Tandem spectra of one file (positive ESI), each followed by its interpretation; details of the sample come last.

spec = Spectrum(title="F1", parent_mz=564.5344, z="1+", mz_values=[81.0580,82.0613,250.2531,251.2502,252.2657,262.2511,263.2538,264.2677,265.2772,277.1317,280.2601,282.2757,300.2888,310.3103,419.2707,505.3463,561.3893,561.5049], intensity_values=[5,5,7,5,22,100,18,93,11,4,11,18,4,10,4,5,6,6], ann=["","","","","C17H34N+","C18H32N+","","C18H34N+","","","C18H34NO+","C18H36NO+","C18H38NO2+","","","","",""])
Assignment: Fragments are those of a ceramide. Mass fits Cer 36:2;O2, C36H69NO3, as [M+H]+. Retention 760 s.

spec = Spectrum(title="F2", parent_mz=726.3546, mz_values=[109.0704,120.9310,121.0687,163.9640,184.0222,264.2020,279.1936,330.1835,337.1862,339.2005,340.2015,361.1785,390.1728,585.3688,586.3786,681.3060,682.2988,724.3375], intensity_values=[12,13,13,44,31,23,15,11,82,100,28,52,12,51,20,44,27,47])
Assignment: Not annotated. Retention 747 s.

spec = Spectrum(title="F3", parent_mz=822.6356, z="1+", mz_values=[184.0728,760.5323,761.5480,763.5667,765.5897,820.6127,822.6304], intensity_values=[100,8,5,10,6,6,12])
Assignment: Lipid: PC O-40:5 (C48H88NO7P, [M+H]+). Sum composition; the individual chains are not resolved. Retention 697 s.

spec = Spectrum(title="F4", parent_mz=846.6343, z="1+", mz_values=[177.0837,184.0706,185.0792,251.1346,323.2137,343.1299,643.5988,742.3783,782.5603,787.5353,787.8404,788.5524,789.5675,844.6176,846.6406], intensity_values=[6,100,8,7,5,5,7,5,6,6,6,5,10,9,13], ann=["","","C9H13O4+","","","","C43H79O3+","","","","","C46H79NO7P+ (C4H10 lost)","C47H82O7P+ (C3H7N lost)","",""])
Assignment: [M+H]+ of PC O-42:7, C50H88NO7P (rule-based lipid annotation). Sum composition; the individual chains are not resolved. Retention 678 s.

spec = Spectrum(title="F5", parent_mz=850.6661, z="1+", mz_values=[139.1463,184.0728,185.0715,186.1502,190.1348,193.0925,645.6192,789.5846,791.6108,792.6187,848.6532,850.6630], intensity_values=[9,100,4,6,7,5,7,5,9,4,9,21], ann=["C10H19+","","","","","","","","","C47H87NO6P+ (C3H6O lost)","","C50H93NO7P+ precursor"])
Assignment: [M+H]+ of PC O-42:5, C50H92NO7P (rule-based lipid annotation). Sum composition; the individual chains are not resolved. Retention 784 s.

spec = Spectrum(title="F6", parent_mz=778.5702, z="1+", mz_values=[146.9826,184.0718,185.0766,186.0743,361.2736,387.2869,388.2898,389.3006,637.5561,774.6299], intensity_values=[5,100,8,7,17,13,5,9,5,5], ann=["C4H4O4P+","","","","C26H35N+•","C25H39O3+","","C25H41O3+","",""])
Assignment: Ion C45H81NO7P+, likely [M+H]+ of C45H80NO7P; structure open. Retention 709 s.

spec = Spectrum(title="F7", parent_mz=760.5843, z="1+", mz_values=[164.9939,184.0712,185.0740,264.2721,698.4531,760.5908], intensity_values=[7,100,7,6,5,11], ann=["C4H6O5P+","","","","",""])
Assignment: PC 34:1, C42H82NO8P, [M+H]+; phosphatidylcholine by its class-specific fragments. Retention 704 s.

spec = Spectrum(title="F8", parent_mz=648.6272, z="1+", mz_values=[252.2689,253.2625,264.2679,265.2701,282.2776], intensity_values=[8,4,100,15,22], ann=["","","C18H34N+","","C18H36NO+"])
Assignment: Level 3: Cer 18:1;O2/24:1 | C42H81NO3 | [M+H]+. Retention 759 s.

spec = Spectrum(title="F9", parent_mz=705.5881, z="1+", mz_values=[184.0717,185.0732,264.2680,265.2719,266.2760,267.2764,279.2679,283.2827,339.2884,340.2899,364.2585,522.5120], intensity_values=[100,11,38,19,10,4,9,5,62,21,5,6], ann=["","","C18H34N+","","","","","","","","",""])
Assignment: Fragments are those of a sphingomyelin. Mass fits SM 34:0;O2, C39H81N2O6P, as [M+H]+. Sum composition; the individual chains are not resolved. Retention 666 s.

spec = Spectrum(title="F10", parent_mz=524.5013, z="1+", mz_values=[237.1084,238.2515,250.2507,251.2590,252.2713,264.2652,265.2661,268.2635,283.2806], intensity_values=[6,17,100,20,11,37,4,15,5], ann=["","C16H32N+","C17H32N+","","","C18H34N+","","",""])
Assignment: Ion C33H66NO3+, likely [M+H]+ of C33H65NO3; structure open. Retention 713 s.

spec = Spectrum(title="F11", parent_mz=782.5651, z="1+", mz_values=[146.9798,184.0714,599.5045,600.5000,723.4918,782.5646], intensity_values=[17,100,5,5,10,11], ann=["C2H5NaO4P+","","C34H73NaO4P+","C33H72NNaO4P+","C39H73NaO8P+ (C3H9N lost)","C42H82NNaO8P+ precursor"])
Assignment: Ion formula C42H82NNaO8P+; adduct and structure open. Likely class: Glycerophospholipids. Retention 714 s.

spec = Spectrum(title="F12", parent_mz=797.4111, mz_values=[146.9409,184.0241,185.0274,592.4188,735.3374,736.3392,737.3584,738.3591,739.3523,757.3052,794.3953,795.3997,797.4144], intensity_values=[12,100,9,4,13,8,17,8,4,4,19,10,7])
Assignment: No annotation. Retention 747 s.

spec = Spectrum(title="F13", parent_mz=810.5947, z="1+", mz_values=[86.0936,146.9784,184.0715,185.0726,625.5130,627.5275,749.5049,751.5232,752.5166,808.5787,810.5990], intensity_values=[5,27,100,7,8,11,12,9,4,9,10], ann=["","","","","","","","C41H77NaO8P+ (C3H9N lost)","C40H76NNaO8P+ (C4H10 lost)","","C44H86NNaO8P+ precursor"])
Assignment: Ion formula C44H86NNaO8P+; adduct and structure open. Retention 717 s.

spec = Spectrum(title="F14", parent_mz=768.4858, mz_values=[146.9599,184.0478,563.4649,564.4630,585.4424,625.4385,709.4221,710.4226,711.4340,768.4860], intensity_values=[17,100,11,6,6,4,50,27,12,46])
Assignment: Unknown. Retention 745 s.

spec = Spectrum(title="F15", parent_mz=788.6105, z="1+", mz_values=[123.0431,184.0719,184.1111,185.0743,381.0298,605.5764,627.5319,736.5090,786.5881], intensity_values=[5,100,14,8,9,6,9,7,7], ann=["C7H7O2+","","C13H14N+","","","","C41H71O4+","",""])
Assignment: phosphatidylcholine; PC 36:1; C44H86NO8P; [M+H]+. Only the total of carbons and double bonds is known. Retention 704 s.

spec = Spectrum(title="F16", parent_mz=878.6965, z="1+", mz_values=[184.0718,185.0747,599.5073,603.5273,603.5767,817.6053,876.6802,878.6906], intensity_values=[100,8,5,15,4,7,10,14], ann=["","","","C39H71O4+","","","","C52H97NO7P+ precursor"])
Assignment: Ion C52H97NO7P+, likely [M+H]+ of C52H96NO7P; structure open. Likely class: Glycerophospholipids. Retention 797 s.

spec = Spectrum(title="F17", parent_mz=752.5540, z="1+", mz_values=[121.0981,135.1155,164.0050,184.0723,185.0747,203.1780,307.2987,361.2713,362.2758,363.2859,387.2879,389.3017,392.2910,393.2935,611.5345,612.5394,613.5463,614.5565], intensity_values=[8,7,12,92,15,14,14,100,22,10,8,13,21,8,12,11,13,8], ann=["","C10H15+","","","","C15H23+","C21H39O+","C23H37O3+","","","C25H39O3+","","","","","","C39H74NaO3+","C37H77NO3P+"])
Assignment: Ion formula C41H80NNaO7P+; adduct and structure open. Another ion of the same compound would help confirm this. Retention 790 s.

spec = Spectrum(title="F18", parent_mz=832.5827, z="1+", mz_values=[86.0937,107.0619,124.9977,164.0053,166.1004,184.0718,185.0732,207.9986,361.2715,651.5427,651.5894,768.6094,775.5104,776.6024,828.5083,828.6907,829.6997,830.7283], intensity_values=[10,8,12,13,12,100,16,7,12,15,10,7,13,9,9,11,12,13], ann=["","","C2H6O4P+","","","","","C5H7NO6P+","C23H37O3+","","","","C44H74NO8P+•","","","","",""])
Assignment: Lipid PC 40:7 (C48H82NO8P, [M+H]+); chains and positions are not fixed. Retention 785 s.

spec = Spectrum(title="F19", parent_mz=634.6486, z="1+", mz_values=[126.0238,135.1079,210.2326,266.2792,267.2914,268.2987,269.2975,282.2715,283.2610,284.2962,286.3201,337.1478,366.3721,407.1998,460.4458,616.6400,617.6530,631.4308], intensity_values=[7,8,8,20,8,100,29,7,6,9,19,8,10,8,6,15,6,8], ann=["","","","","","C18H38N+","","","C18H35O2+","","","","C24H48NO+","","","","",""])
Assignment: Ion formula C42H84NO2+; adduct and structure open. Retention 676 s.

spec = Spectrum(title="F20", parent_mz=700.5237, z="1+", mz_values=[86.0969,95.0853,129.0982,172.1121,184.0729,217.1344,245.1286,251.0954,266.2880,279.2632,301.1234,313.2702,337.2704,338.2756,339.2871,340.2882,364.2605,620.5762], intensity_values=[14,13,9,9,27,16,17,9,9,15,9,11,67,19,100,24,27,8], ann=["","C7H11+","","","","","","","","","","C19H37O3+","C21H37O3+","","C21H39O3+","","",""])
Assignment: Ion formula C39H75NO7P+; adduct and structure open. Retention 807 s.

spec = Spectrum(title="F21", parent_mz=782.5640, z="1+", mz_values=[146.9797,184.0712,577.5169,597.4821,599.4962,600.5009,723.4869,780.5489,782.5629], intensity_values=[11,100,6,4,8,5,7,4,11], ann=["C2H5NaO4P+","","","","","","C39H73NaO8P+ (C3H9N lost)","","C42H82NNaO8P+ precursor"])
Assignment: Level 3: C42H82NO8P | [M+Na]+ | PC 34:1 or isomer. Sum composition; the individual chains are not resolved. Retention 680 s.

spec = Spectrum(title="F22", parent_mz=778.5750, z="1+", mz_values=[120.9644,146.9806,184.0726,185.0744,186.0761,361.2716,362.2747,387.2911,389.3029,732.5038,775.5422,775.6464], intensity_values=[5,4,100,12,7,15,6,10,8,5,4,5], ann=["","","","","","C23H37O3+","","C28H37N+•","C25H41O3+","","",""])
Assignment: Ion C45H81NO7P+, likely [M+H]+ of C45H80NO7P; structure open. Retention 751 s.

spec = Spectrum(title="F23", parent_mz=510.4853, z="1+", mz_values=[85.0254,85.0487,95.0806,109.0993,144.0972,147.1153,181.1551,224.2407,236.2364,237.1017,237.2377,252.2718,254.2462,264.2673,265.1882,265.2692,282.2776,367.2830], intensity_values=[12,5,4,5,5,4,4,11,100,5,20,16,11,100,5,51,20,7], ann=["","","","C8H13+","","C11H15+","","","C16H30N+","","","","C16H32NO+","C18H34N+","","","C18H36NO+",""])
Assignment: ceramide; Cer 32:1;O2; C32H63NO3; [M+H]+. Sum composition; the individual chains are not resolved. Retention 683 s.

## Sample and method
Source: Homo sapiens
Mass spectrometer: maXis
This injection: material: sputum; clinical group: cystic fibrosis; extract: ethyl acetate and methanol; method: Bruker maXis Impact II, C18 reversed-phase LC-MS/MS
Dataset: Longitudinal CF Sputum Samples
Repository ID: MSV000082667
